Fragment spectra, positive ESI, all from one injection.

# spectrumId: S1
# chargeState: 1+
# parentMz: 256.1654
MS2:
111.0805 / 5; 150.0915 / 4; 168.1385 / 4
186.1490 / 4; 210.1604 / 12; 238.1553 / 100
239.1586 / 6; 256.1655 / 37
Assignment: Likely formula C12H21N3O3 ([M+H]+, ion C12H22N3O3+). Likely class: Carboxylic acids and derivatives. Confidence 0.96. RT 2.2 min.
Assigned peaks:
- 256.1655 = C12H22N3O3+ precursor
- 238.1553 = C12H20N3O2+ loss of H2O
- 210.1604 = C11H20N3O+ loss of CH2O2
- 186.1490 = C10H20NO2+ loss of C2H2N2O
- 168.1385 = C10H18NO+ loss of C2H4N2O2
- 150.0915 = C9H12NO+
- 111.0805 = C7H11O+

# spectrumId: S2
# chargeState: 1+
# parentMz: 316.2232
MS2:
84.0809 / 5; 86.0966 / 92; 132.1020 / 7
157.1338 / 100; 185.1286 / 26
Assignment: Likely formula C15H29N3O4 ([M+H]+, ion C15H30N3O4+). Confidence 0.99. RT 2.2 min.
Candidates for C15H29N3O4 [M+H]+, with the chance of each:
- Ala-Ile-Ile, CCC(C)C(NC(=O)C(NC(=O)C(C)N)C(C)CC)C(=O)O 0.08
- Ala-Ile-Leu, CCC(C)C(NC(=O)C(C)N)C(=O)NC(CC(C)C)C(=O)O 0.06
- Ala-Leu-Ile, CCC(C)C(NC(=O)C(CC(C)C)NC(=O)C(C)N)C(=O)O 0.05
- Ala-Leu-Leu, CC(C)CC(NC(=O)C(CC(C)C)NC(=O)C(C)N)C(=O)O 0.03
- something else 0.78
Assigned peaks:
- 185.1286 = C9H17N2O2+
- 157.1338 = C8H17N2O+
- 132.1020 = C6H14NO2+
- 86.0966 = C5H12N+
- 84.0809 = C5H10N+

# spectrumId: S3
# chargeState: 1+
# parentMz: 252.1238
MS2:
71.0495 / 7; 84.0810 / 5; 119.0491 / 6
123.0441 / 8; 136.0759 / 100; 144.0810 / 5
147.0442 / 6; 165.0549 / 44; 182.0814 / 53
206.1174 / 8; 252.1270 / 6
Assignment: [M+H]+, C13H17NO4, CCCC(=O)NC(Cc1ccc(O)cc1)C(=O)O, Tyr-C4:0 [level 2]. RT 2.2 min.
Assigned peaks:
- 206.1174 = C12H16NO2+ loss of CH2O2
- 182.0814 = C9H12NO3+ (*NC(Cc1ccc(O)cc1)C(=O)O)
- 165.0549 = C9H9O3+ (*C(Cc1ccc(O)cc1)C(=O)O)
- 147.0442 = C9H7O2+
- 136.0759 = C8H10NO+ tyrosine immonium
- 123.0441 = C7H7O2+
- 119.0491 = C8H7O+
- 71.0495 = C4H7O+ (*C(=O)CCC)

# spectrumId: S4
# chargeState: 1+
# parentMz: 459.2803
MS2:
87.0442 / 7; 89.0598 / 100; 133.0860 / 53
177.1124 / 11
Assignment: decaethylene glycol, OCCOCCOCCOCCOCCOCCOCCOCCOCCOCCO; C20H42O11, [M+H]+. No standard was run. Likely class: Organooxygen compounds. Confidence 0.91. RT 2.2 min.
Candidates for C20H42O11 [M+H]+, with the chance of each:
- decaethylene glycol, OCCOCCOCCOCCOCCOCCOCCOCCOCCOCCO 0.91
- something else 0.09
Assigned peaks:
- 177.1124 = C8H17O4+ (*CCOCCOCCOCCO)
- 89.0598 = C4H9O2+ (*CCOCCO)
- 87.0442 = C4H7O2+

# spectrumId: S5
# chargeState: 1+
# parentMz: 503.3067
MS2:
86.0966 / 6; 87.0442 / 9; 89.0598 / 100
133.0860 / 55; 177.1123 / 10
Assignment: C22H46O12, seen as [M+H]+. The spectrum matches undecaethylene glycol, OCCOCCOCCOCCOCCOCCOCCOCCOCCOCCOCCO (MSI level 2). RT 2.3 min.
Assigned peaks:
- 177.1123 = C8H17O4+ (*CCOCCOCCOCCO)
- 89.0598 = C4H9O2+ (*CCOCCO)
- 87.0442 = C4H7O2+

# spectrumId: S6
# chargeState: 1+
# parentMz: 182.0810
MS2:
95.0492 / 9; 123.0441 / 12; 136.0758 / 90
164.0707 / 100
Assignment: Ion formula C9H12NO3+; adduct and structure open. Confidence 1.00. RT 2.3 min.
Assigned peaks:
- 164.0707 = C9H10NO2+ loss of H2O
- 136.0758 = C8H10NO+ loss of CH2O2
- 123.0441 = C7H7O2+ loss of C2H5NO
- 95.0492 = C6H7O+ loss of C3H5NO2

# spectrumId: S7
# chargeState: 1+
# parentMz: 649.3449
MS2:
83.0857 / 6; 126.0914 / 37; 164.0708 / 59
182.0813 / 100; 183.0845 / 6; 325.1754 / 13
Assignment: Unassigned. RT 2.4 min.

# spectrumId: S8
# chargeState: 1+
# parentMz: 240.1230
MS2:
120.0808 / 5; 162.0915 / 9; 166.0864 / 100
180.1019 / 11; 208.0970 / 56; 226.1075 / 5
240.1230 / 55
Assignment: Likely formula C12H17NO4 ([M+H]+, ion C12H18NO4+). Confidence 0.91. RT 2.4 min.
Assigned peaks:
- 240.1230 = C12H18NO4+ precursor
- 226.1075 = C11H16NO4+ loss of CH2
- 208.0970 = C11H14NO3+ loss of CH4O
- 180.1019 = C10H14NO2+ loss of C2H4O2
- 166.0864 = C9H12NO2+ loss of C3H6O2
- 162.0915 = C10H12NO+ loss of C2H6O3
- 120.0808 = C8H10N+

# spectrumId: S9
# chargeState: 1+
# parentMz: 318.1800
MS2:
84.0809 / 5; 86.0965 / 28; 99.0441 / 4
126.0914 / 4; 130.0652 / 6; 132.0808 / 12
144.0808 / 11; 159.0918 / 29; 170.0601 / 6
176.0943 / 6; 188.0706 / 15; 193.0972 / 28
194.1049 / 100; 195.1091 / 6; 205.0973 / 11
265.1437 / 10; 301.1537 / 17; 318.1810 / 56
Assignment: Ion formula probably C17H24N3O3+. Confidence 0.82. RT 2.4 min.
Assigned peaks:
- 318.1810 = C17H24N3O3+ precursor
- 301.1537 = C17H21N2O3+ loss of NH3
- 205.0973 = C11H13N2O2+
- 194.1049 = C10H14N2O2+•
- 193.0972 = C10H13N2O2+
- 188.0706 = C11H10NO2+
- 170.0601 = C11H8NO+
- 159.0918 = C10H11N2+
- 144.0808 = C10H10N+
- 132.0808 = C9H10N+
- 130.0652 = C9H8N+
- 126.0914 = C7H12NO+
- 99.0441 = C5H7O2+
- 86.0965 = C5H12N+
- 84.0809 = C5H10N+

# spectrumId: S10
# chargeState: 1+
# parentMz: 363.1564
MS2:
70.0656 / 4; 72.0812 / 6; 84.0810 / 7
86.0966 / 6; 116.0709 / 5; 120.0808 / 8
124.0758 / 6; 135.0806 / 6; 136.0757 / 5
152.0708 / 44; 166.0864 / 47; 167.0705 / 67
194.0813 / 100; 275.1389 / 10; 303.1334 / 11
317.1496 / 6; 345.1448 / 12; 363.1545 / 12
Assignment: Likely formula C18H22N2O6 ([M+H]+, ion C18H23N2O6+). Confidence 0.94. RT 2.4 min.
Assigned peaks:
- 363.1545 = C18H23N2O6+ precursor
- 345.1448 = C18H21N2O5+ loss of H2O
- 317.1496 = C17H21N2O4+ loss of CH2O2
- 303.1334 = C16H19N2O4+ loss of C2H4O2
- 275.1389 = C15H19N2O3+ loss of C3H4O3
- 194.0813 = C10H12NO3+
- 167.0705 = C9H11O3+
- 166.0864 = C9H12NO2+
- 152.0708 = C8H10NO2+
- 136.0757 = C8H10NO+
- 135.0806 = C9H11O+
- 124.0758 = C7H10NO+
- 120.0808 = C8H10N+
- 116.0709 = C5H10NO2+
- 86.0966 = C5H12N+
- 84.0810 = C5H10N+
- 72.0812 = C4H10N+
- 70.0656 = C4H8N+

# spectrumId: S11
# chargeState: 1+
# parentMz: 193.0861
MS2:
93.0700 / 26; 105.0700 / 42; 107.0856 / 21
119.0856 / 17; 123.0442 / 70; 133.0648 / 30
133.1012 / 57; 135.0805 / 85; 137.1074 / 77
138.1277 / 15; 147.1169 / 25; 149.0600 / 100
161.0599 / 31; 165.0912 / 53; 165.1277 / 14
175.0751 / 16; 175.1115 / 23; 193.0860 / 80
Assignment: Ion formula C11H13O3+; adduct and structure open. Confidence 0.99. RT 2.4 min.
Assigned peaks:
- 193.0860 = C11H13O3+ precursor
- 175.0751 = C11H11O2+ loss of H2O
- 165.0912 = C10H13O2+ loss of CO
- 161.0599 = C10H9O2+ loss of CH4O
- 149.0600 = C9H9O2+ loss of C2H4O
- 135.0805 = C9H11O+ loss of C2H2O2
- 133.0648 = C9H9O+ loss of C2H4O2
- 123.0442 = C7H7O2+ loss of C4H6O
- 119.0856 = C9H11+ loss of C2H2O3
- 107.0856 = C8H11+ loss of C3H2O3
- 105.0700 = C8H9+ loss of C3H4O3
- 93.0700 = C7H9+

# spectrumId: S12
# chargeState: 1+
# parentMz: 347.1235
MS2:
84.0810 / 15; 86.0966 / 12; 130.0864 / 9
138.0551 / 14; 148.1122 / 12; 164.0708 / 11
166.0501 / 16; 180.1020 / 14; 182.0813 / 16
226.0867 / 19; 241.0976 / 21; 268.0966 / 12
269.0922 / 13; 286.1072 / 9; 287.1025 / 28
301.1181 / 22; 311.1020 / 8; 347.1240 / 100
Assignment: Likely formula C17H18N2O6 ([M+H]+, ion C17H19N2O6+). Confidence 0.88. RT 2.5 min.
Candidates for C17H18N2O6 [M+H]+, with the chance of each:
- Miraxanthin V, O=C(O)C1=CC(=CC=NCCc2ccc(O)c(O)c2)CC(C(=O)O)N1 0.24
- O=Cc1cc(CCC(=O)O)c(Cc2[nH]c(C=O)cc2CCC(=O)O)[nH]1 0.18
- something else 0.58
Assigned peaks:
- 347.1240 = C17H19N2O6+ precursor
- 311.1020 = C17H15N2O4+ loss of 2 H2O
- 301.1181 = C16H17N2O4+ loss of CH2O2
- 287.1025 = C15H15N2O4+ loss of C2H4O2
- 286.1072 = C16H16NO4+ loss of CH3NO2
- 269.0922 = C15H13N2O3+ loss of C2H6O3
- 268.0966 = C16H14NO3+ loss of CH5NO3
- 241.0976 = C14H13N2O2+
- 226.0867 = C14H12NO2+
- 182.0813 = C9H12NO3+
- 180.1020 = C10H14NO2+
- 166.0501 = C8H8NO3+
- 164.0708 = C9H10NO2+
- 148.1122 = C10H14N+
- 138.0551 = C7H8NO2+
- 130.0864 = C6H12NO2+
- 86.0966 = C5H12N+
- 84.0810 = C5H10N+

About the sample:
Organism or sample type: Homo sapiens
Acquired on: Q Exactive
Preparation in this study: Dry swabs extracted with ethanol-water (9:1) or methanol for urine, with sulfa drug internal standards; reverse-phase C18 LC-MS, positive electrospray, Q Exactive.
Sample metadata: material: feces; extract: ethanol-water (9:1); method: C18 positive ESI, Q Exactive; clinical group: healthy
Data set: Amerindians UrbanizationGradient
Keywords: feces, urine, skin, urban
